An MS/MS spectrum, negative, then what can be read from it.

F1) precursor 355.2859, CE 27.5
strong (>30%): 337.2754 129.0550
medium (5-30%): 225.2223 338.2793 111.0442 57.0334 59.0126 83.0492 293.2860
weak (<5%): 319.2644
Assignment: Assigned ions: 337.2754 C21H37O3-, 129.0550 C6H9O3-. Composition C21H39O4-; not identified further.
Structure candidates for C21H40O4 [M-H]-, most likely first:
- 11% Japanic acid, O=C(O)CCCCCCCCCCCCCCCCCCCC(=O)O
- 89% none of these

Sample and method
Organism listed for the study: Solidago canadensis
Instrument: Q Exactive
Data set: Reference metabolome of Solidago canadensis, several tissues, redundant spectra removed
